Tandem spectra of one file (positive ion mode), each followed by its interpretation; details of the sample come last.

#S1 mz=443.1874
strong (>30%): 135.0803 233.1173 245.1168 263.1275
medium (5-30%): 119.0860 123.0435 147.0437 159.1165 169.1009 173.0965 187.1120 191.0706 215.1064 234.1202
[M+H]+ of C21H30O10; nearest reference OC1C(CO)OC(OCC2(C)CC(=O)C=C(C)C2(O)C=CC(C)=CC(=O)O)C(O)C1O, or a close isomer. (Lipids and lipid-like molecules / Prenol lipids). Observed at 2.4 min.
Annotated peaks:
119.0860 C9H11+
135.0803 C9H11O+
159.1165 C12H15+
169.1009 C13H13+
173.0965 C12H13O+
187.1120 C13H15O+
215.1064 C14H15O2+
233.1173 C14H17O3+
245.1168 C15H17O3+
263.1275 C15H19O4+

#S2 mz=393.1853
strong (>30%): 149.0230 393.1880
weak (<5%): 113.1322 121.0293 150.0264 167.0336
Unassigned. Observed at 2.7 min.

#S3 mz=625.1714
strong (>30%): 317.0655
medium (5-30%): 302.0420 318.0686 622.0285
Neutral formula C28H32O16 ([M+H]+); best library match isorhamnetin-3-O-rutinoside, SMILES COc1cc(-c2oc3cc(O)cc(O)c3c(=O)c2OC2OC(COC3OC(C)C(O)C(O)C3O)C(O)C(O)C2O)ccc1O. Ambiguous: Isorhamnetin 3-O-neohesperidoside (COc1cc(-c2oc3cc(O)cc(O)c3c(=O)c2OC2OC(CO)C(O)C(O)C2OC2OC(C)C(O)C(O)C2O)ccc1O) fits too. Belongs to Phenylpropanoids and polyketides / Flavonoids. Observed at 2.7 min.
Annotated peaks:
317.0655 C16H13O7+

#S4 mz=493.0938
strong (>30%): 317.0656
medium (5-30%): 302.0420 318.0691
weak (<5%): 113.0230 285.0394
Likely formula C22H20O13 ([M+H]+, ion C22H21O13+). (p = 0.98). Observed at 2.9 min.
Annotated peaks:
113.0230 C5H5O3+
285.0394 C15H9O6+
302.0420 C15H10O7+•
317.0656 C16H13O7+

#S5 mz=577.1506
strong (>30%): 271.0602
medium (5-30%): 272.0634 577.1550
Ion formula C27H29O14+; adduct and structure open. (p = 1.00). Observed at 3.1 min.
Annotated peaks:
271.0602 C15H11O5+
577.1550 C27H29O14+ precursor

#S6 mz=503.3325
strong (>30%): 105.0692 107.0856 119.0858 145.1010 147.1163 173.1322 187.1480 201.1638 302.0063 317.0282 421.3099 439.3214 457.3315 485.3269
Ion formula C30H47O6+; adduct and structure open. (p = 1.00). Observed at 3.6 min.
Annotated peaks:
105.0692 C8H9+
107.0856 C8H11+
119.0858 C9H11+
145.1010 C11H13+
147.1163 C11H15+
173.1322 C13H17+
187.1480 C14H19+
201.1638 C15H21+
421.3099 C29H41O2+ (CH6O4 lost)
439.3214 C29H43O3+ (CH2O2 + H2O lost)
457.3315 C29H45O4+ (CH2O2 lost)
485.3269 C30H45O5+ (H2O lost)
Chance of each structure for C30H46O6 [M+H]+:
ilexgeninA, CC1CCC2(C(=O)O)CCC3(C)C(=CCC4C5(C)CCC(O)C(C)(C(=O)O)C5CCC43C)C2C1(C)O, p=0.08
Medicagenic acid, CC1(C)CCC2(C(=O)O)CCC3(C)C(=CCC4C5(C)CC(O)C(O)C(C)(C(=O)O)C5CCC43C)C2C1, p=0.05
1-Hydroxy-2-oxopomolic acid, CC1CCC2(C(=O)O)CCC3(C)C(=CCC4C5(C)C(O)C(=O)C(O)C(C)(C)C5CCC43C)C2C1(C)O, p=0.04
none of these, p=0.83

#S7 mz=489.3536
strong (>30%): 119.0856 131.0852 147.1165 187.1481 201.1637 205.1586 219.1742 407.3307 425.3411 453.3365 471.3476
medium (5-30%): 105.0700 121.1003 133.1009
Likely formula C30H48O5 ([M+H]+, ion C30H49O5+). Likely class: Prenol lipids. (p = 0.97). Observed at 4.0 min.
Annotated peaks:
105.0700 C8H9+
119.0856 C9H11+
121.1003 C9H13+
131.0852 C10H11+
133.1009 C10H13+
147.1165 C11H15+
187.1481 C14H19+
201.1637 C15H21+
205.1586 C14H21O+
219.1742 C15H23O+
407.3307 C29H43O+ (CH6O4 lost)
425.3411 C29H45O2+ (CH2O2 + H2O lost)
453.3365 C30H45O3+ (2 H2O lost)
471.3476 C30H47O4+ (H2O lost)

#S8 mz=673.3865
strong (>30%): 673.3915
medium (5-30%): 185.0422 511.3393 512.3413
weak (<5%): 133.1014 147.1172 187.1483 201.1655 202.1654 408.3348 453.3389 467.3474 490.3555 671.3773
Likely formula C36H58O10 ([M+Na]+, ion C36H58NaO10+). Likely class: Prenol lipids. (p = 0.91). Observed at 4.0 min.
Annotated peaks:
133.1014 C10H13+
147.1172 C11H15+
185.0422 C6H10NaO5+
187.1483 C14H19+
467.3474 C29H48NaO3+
511.3393 C30H48NaO5+
673.3915 C36H58NaO10+ precursor
Chance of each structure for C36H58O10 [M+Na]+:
Pedunculoside, CC1CCC2(C(=O)OC3OC(CO)C(O)C(O)C3O)CCC3(C)C(=CCC4C5(C)CCC(O)C(C)(CO)C5CCC43C)C2C1(C)O, p=0.07
CC1C(CO)CCC2(C(=O)OC3OC(CO)C(O)C(O)C3O)CCC3(C)C(=CCC4C5(C)CC(O)C(O)C(C)(C)C5CCC43C)C12, p=0.04
Rosamultin, CC1CCC2(C(=O)OC3OC(CO)C(O)C(O)C3O)CCC3(C)C(=CCC4C5(C)CC(O)C(O)C(C)(C)C5CCC43C)C2C1(C)O, p=0.03
none of these, p=0.86

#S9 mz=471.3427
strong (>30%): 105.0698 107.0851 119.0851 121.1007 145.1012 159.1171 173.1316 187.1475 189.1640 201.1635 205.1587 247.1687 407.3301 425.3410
Ion formula C30H47O4+; adduct and structure open. Likely class: Prenol lipids. (p = 1.00). Observed at 5.6 min.
Annotated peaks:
105.0698 C8H9+
107.0851 C8H11+
119.0851 C9H11+
121.1007 C9H13+
145.1012 C11H13+
159.1171 C12H15+
173.1316 C13H17+
187.1475 C14H19+
189.1640 C14H21+
201.1635 C15H21+
205.1587 C14H21O+
247.1687 C16H23O2+
407.3301 C29H43O+ (CH2O2 + H2O lost)
425.3410 C29H45O2+ (CH2O2 lost)

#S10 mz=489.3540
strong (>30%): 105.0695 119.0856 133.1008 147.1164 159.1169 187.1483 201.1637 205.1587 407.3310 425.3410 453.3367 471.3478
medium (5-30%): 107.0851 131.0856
[M+H]+ of C30H48O5: euscaphic acid, CC1CCC2(C(=O)O)CCC3(C)C(=CCC4C5(C)CC(O)C(O)C(C)(C)C5CCC43C)C2C1(C)O, or an isomer much like it. Likely class: Prenol lipids. (p = 0.91). Observed at 5.6 min.
Annotated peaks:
105.0695 C8H9+
107.0851 C8H11+
119.0856 C9H11+
131.0856 C10H11+
133.1008 C10H13+
147.1164 C11H15+
159.1169 C12H15+
187.1483 C14H19+
201.1637 C15H21+
205.1587 C14H21O+
407.3310 C29H43O+ (CH6O4 lost)
425.3410 C29H45O2+ (CH2O2 + H2O lost)
453.3367 C30H45O3+ (2 H2O lost)
471.3478 C30H47O4+ (H2O lost)
Chance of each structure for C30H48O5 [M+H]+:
euscaphic acid, CC1CCC2(C(=O)O)CCC3(C)C(=CCC4C5(C)CC(O)C(O)C(C)(C)C5CCC43C)C2C1(C)O, p=0.24
arjunic acid, CC1(C)CCC2(C(=O)O)CCC3(C)C(=CCC4C5(C)CC(O)C(O)C(C)(C)C5CCC43C)C2C1O, p=0.07
CC(C(=O)O)C1(O)CCC2C3=CCC4C5(C)CC(O)C(O)C(C)(C)C5CCC4(C)C3(C)CCC21C, p=0.04
CC1(C)CCC2(C(=O)O)CCC3(C)C(=CCC4C5(C)CC(O)C(O)C(C)(C)C5CCC43C)C2(O)C1, p=0.04
none of these, p=0.61

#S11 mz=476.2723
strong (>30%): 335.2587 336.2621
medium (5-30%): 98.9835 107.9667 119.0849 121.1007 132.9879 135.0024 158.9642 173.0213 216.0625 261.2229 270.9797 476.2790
Level 3: LPE 18:3 | C23H42NO7P | [M+H]+. The chain is known only by its carbons and double bonds. Observed at 5.9 min.
Annotated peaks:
98.9835 H4O4P+
119.0849 C9H11+
121.1007 C9H13+
173.0213 C3H10O6P+
216.0625 C5H15NO6P+
335.2587 C21H35O3+
476.2790 C23H43NO7P+ precursor

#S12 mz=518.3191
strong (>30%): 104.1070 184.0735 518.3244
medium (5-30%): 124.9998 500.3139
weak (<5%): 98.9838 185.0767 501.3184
Level 3: LPC 18:3 | C26H48NO7P | [M+H]+. Observed at 6.0 min.
Annotated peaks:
98.9838 H4O4P+
104.1070 C5H14NO+
124.9998 C2H6O4P+
184.0735 C5H15NO4P+
500.3139 C26H47NO6P+ (H2O lost)
518.3244 C26H49NO7P+ precursor

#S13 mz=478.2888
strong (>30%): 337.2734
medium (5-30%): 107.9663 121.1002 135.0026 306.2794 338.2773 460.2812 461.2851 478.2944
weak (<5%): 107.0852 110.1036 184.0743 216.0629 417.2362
LPE 18:2, C23H44NO7P, [M+H]+; lysophosphatidylethanolamine by its class-specific fragments. Double-bond position and branching are not determined. Observed at 6.3 min.
Annotated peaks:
107.0852 C8H11+
121.1002 C9H13+
216.0629 C5H15NO6P+
306.2794 C20H36NO+
337.2734 C21H37O3+
460.2812 C23H43NO6P+ (H2O lost)
478.2944 C23H45NO7P+ precursor

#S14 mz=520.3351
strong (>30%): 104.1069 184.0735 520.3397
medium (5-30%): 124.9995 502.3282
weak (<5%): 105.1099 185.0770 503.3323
LPC 18:2, C26H50NO7P, [M+H]+; lysophosphatidylcholine by its class-specific fragments. Observed at 6.4 min.
Annotated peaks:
104.1069 C5H14NO+
124.9995 C2H6O4P+
184.0735 C5H15NO4P+
502.3282 C26H49NO6P+ (H2O lost)
520.3397 C26H51NO7P+ precursor

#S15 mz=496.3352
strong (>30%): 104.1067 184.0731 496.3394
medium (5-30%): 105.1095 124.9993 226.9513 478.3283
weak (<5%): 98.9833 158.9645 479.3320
Level 3: LPC 16:0 | C24H50NO7P | [M+H]+. Observed at 6.7 min.
Annotated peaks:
98.9833 H4O4P+
104.1067 C5H14NO+
124.9993 C2H6O4P+
184.0731 C5H15NO4P+
478.3283 C24H49NO6P+ (H2O lost)

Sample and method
Organism: Alchemilla alpina
Instrument: maXis
Preparation in this study: Aerial parts freeze-dried, then extracted three times with methanol; analysed by LC-MS on a maXis instrument.
Method: maXis LC-MS
Material: aerial parts (freeze-dried)
Extract: methanol, 3 extractions
Project: Alchemilla alpina aerial extract
Tags: Plant, Extracts
MassIVE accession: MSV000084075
